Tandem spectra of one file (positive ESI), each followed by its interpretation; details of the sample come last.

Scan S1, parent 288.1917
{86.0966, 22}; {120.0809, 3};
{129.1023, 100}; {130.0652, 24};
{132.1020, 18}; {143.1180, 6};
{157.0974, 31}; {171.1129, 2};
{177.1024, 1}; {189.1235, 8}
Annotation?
Ion C13H26N3O4+, likely [M+H]+ of C13H25N3O4; structure open. Observed at 1.9 min.
Structure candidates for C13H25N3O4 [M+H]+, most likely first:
- Gly-Val-Leu, CC(C)CC(NC(=O)C(NC(=O)CN)C(C)C)C(=O)O 0.10
- Gly-Leu-Val, CC(C)CC(NC(=O)CN)C(=O)NC(C(=O)O)C(C)C 0.08
- Leu-Gly-Val, CC(C)CC(N)C(=O)NCC(=O)NC(C(=O)O)C(C)C 0.07
- Gly-Ile-Val, CCC(C)C(NC(=O)CN)C(=O)NC(C(=O)O)C(C)C 0.06
- Gly-Val-Ile, CCC(C)C(NC(=O)C(NC(=O)CN)C(C)C)C(=O)O 0.05
- none of these 0.64
Peak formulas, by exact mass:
- m/z 189.1235 C8H17N2O3+ loss of C5H9NO
- m/z 157.0974 C7H13N2O2+
- m/z 143.1180 C7H15N2O+
- m/z 132.1020 C6H14NO2+
- m/z 130.0652 C9H8N+
- m/z 129.1023 C6H13N2O+
- m/z 86.0966 C5H12N+

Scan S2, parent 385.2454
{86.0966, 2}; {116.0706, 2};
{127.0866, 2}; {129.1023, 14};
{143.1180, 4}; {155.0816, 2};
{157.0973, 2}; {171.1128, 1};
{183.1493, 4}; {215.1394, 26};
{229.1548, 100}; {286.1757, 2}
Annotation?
Ion C18H33N4O5+, likely [M+H]+ of C18H32N4O5; structure open. Likely class: Polypeptides. Observed at 2.1 min.
Structure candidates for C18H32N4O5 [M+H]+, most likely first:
- CCC(C)C(NC(=O)C1CCCN1C(=O)CNC(=O)C(N)C(C)C)C(=O)O (in silico) 0.12
- CC(C)CC(NC(=O)C1CCCN1C(=O)CNC(=O)C(N)C(C)C)C(=O)O (in silico) 0.07
- none of these 0.81
Peak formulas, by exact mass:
- m/z 229.1548 C11H21N2O3+
- m/z 215.1394 C10H19N2O3+
- m/z 183.1493 C10H19N2O+
- m/z 129.1023 C6H13N2O+

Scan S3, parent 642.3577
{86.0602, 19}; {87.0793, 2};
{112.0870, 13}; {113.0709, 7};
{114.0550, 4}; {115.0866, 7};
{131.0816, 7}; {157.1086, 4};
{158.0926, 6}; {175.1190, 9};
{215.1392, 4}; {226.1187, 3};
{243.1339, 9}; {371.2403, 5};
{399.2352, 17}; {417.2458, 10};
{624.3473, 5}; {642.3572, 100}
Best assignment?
Ion C33H46F2N7O4+; neutral C33H45F2N7O4, RDBE 14; structure open. Observed at 1.8 min.
Peak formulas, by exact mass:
- m/z 642.3572 precursor
- m/z 624.3473 C33H44F2N7O3+ loss of H2O
- m/z 243.1339 C11H19N2O4+
- m/z 215.1392 C10H19N2O3+
- m/z 175.1190 C6H15N4O2+
- m/z 158.0926 C6H12N3O2+
- m/z 157.1086 C6H13N4O+
- m/z 131.0816 C5H11N2O2+
- m/z 115.0866 C5H11N2O+
- m/z 114.0550 C5H8NO2+
- m/z 113.0709 C5H9N2O+
- m/z 112.0870 C5H10N3+
- m/z 86.0602 C4H8NO+

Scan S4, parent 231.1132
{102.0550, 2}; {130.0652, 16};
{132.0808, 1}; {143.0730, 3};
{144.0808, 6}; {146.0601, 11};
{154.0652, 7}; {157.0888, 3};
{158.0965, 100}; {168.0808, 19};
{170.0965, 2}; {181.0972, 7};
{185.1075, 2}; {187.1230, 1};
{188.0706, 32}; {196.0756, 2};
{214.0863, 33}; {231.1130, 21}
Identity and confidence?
[M+H]+, C13H14N2O2, CC1NC(C(=O)O)Cc2c1[nH]c1ccccc21, Tetrahydroharman-3-carboxylic acid [level 2]. (Alkaloids and derivatives / Harmala alkaloids). Observed at 1.8 min.
Peak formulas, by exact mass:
- m/z 231.1130 precursor
- m/z 214.0863 C13H12NO2+ loss of NH3
- m/z 196.0756 C13H10NO+ loss of H2O + NH3
- m/z 188.0706 C11H10NO2+ loss of C2H5N
- m/z 187.1230 C12H15N2+ loss of CO2
- m/z 185.1075 C12H13N2+ loss of CH2O2
- m/z 170.0965 C12H12N+ loss of CH3NO2
- m/z 168.0808 C12H10N+ loss of CH5NO2
- m/z 158.0965 C11H12N+ loss of C2H3NO2
- m/z 154.0652 C11H8N+ loss of C2H7NO2
- m/z 146.0601 C9H8NO+ loss of C4H7NO
- m/z 144.0808 C10H10N+ loss of C3H5NO2
- m/z 132.0808 C9H10N+ loss of C4H5NO2
- m/z 130.0652 C9H8N+ indolylmethyl (quinolinium)
- m/z 102.0550 C4H8NO2+

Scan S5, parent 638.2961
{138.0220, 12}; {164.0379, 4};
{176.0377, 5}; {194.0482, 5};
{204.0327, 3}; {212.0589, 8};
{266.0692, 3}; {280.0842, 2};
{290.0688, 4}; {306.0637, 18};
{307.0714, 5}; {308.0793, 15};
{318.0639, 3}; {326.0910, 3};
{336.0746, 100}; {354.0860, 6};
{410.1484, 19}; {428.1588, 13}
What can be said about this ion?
No confident match or formula. Observed at 2.1 min.

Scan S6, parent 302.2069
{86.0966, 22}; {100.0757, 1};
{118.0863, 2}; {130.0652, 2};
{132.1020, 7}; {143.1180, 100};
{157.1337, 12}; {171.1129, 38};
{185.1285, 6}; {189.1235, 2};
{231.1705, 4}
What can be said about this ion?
Ion C14H28N3O4+, likely [M+H]+ of C14H27N3O4; structure open. Observed at 1.8 min.
Structure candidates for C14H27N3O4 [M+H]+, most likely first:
- Ala-Val-Leu, CC(C)CC(NC(=O)C(NC(=O)C(C)N)C(C)C)C(=O)O 0.09
- Ala-Val-Ile, CCC(C)C(NC(=O)C(NC(=O)C(C)N)C(C)C)C(=O)O 0.06
- none of these 0.85
Peak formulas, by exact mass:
- m/z 185.1285 C9H17N2O2+
- m/z 171.1129 C8H15N2O2+
- m/z 157.1337 C8H17N2O+
- m/z 143.1180 C7H15N2O+
- m/z 132.1020 C6H14NO2+
- m/z 86.0966 C5H12N+

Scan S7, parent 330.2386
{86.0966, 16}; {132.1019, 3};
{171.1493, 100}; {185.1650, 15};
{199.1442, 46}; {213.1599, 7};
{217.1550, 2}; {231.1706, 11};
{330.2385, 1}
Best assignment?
Ion C16H32N3O4+, likely [M+H]+ of C16H31N3O4; structure open. Observed at 2.1 min.
Structure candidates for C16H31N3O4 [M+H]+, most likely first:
- Val-Val-Ile, CCC(C)C(NC(=O)C(NC(=O)C(N)C(C)C)C(C)C)C(=O)O 0.23
- Val-Val-Leu, CC(C)CC(NC(=O)C(NC(=O)C(N)C(C)C)C(C)C)C(=O)O 0.16
- none of these 0.61
Peak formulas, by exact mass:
- m/z 330.2385 precursor
- m/z 231.1706 C11H23N2O3+ loss of C5H9NO
- m/z 213.1599 C11H21N2O2+
- m/z 199.1442 C10H19N2O2+
- m/z 185.1650 C10H21N2O+
- m/z 171.1493 C9H19N2O+
- m/z 86.0966 C5H12N+

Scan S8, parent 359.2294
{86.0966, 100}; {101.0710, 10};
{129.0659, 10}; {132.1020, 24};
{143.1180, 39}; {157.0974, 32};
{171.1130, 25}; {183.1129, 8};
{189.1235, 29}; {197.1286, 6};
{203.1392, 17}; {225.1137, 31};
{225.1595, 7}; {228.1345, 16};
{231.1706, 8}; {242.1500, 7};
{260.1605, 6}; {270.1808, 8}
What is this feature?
Ion C16H31N4O5+, likely [M+H]+ of C16H30N4O5; structure open. Observed at 1.8 min.
Peak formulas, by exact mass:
- m/z 270.1808 C13H24N3O3+ loss of C3H7NO2
- m/z 260.1605 C11H22N3O4+ loss of C5H9NO
- m/z 242.1500 C11H20N3O3+
- m/z 231.1706 C11H23N2O3+
- m/z 228.1345 C10H18N3O3+
- m/z 225.1595 C12H21N2O2+
- m/z 225.1137 C15H15NO+•
- m/z 203.1392 C9H19N2O3+
- m/z 197.1286 C10H17N2O2+
- m/z 189.1235 C8H17N2O3+
- m/z 183.1129 C9H15N2O2+
- m/z 171.1130 C8H15N2O2+
- m/z 157.0974 C7H13N2O2+
- m/z 143.1180 C7H15N2O+
- m/z 132.1020 C6H14NO2+
- m/z 129.0659 C5H9N2O2+
- m/z 101.0710 C4H9N2O+
- m/z 86.0966 C5H12N+

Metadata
Species: Amycolatopsis
Acquired on: Q-Exactive
Preparation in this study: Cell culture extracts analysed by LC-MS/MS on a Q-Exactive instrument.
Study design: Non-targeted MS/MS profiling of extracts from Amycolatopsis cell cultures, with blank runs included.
Method: Q-Exactive LC-MS/MS
Material: cell culture extract
Dataset: Amycolatopsis Extracts
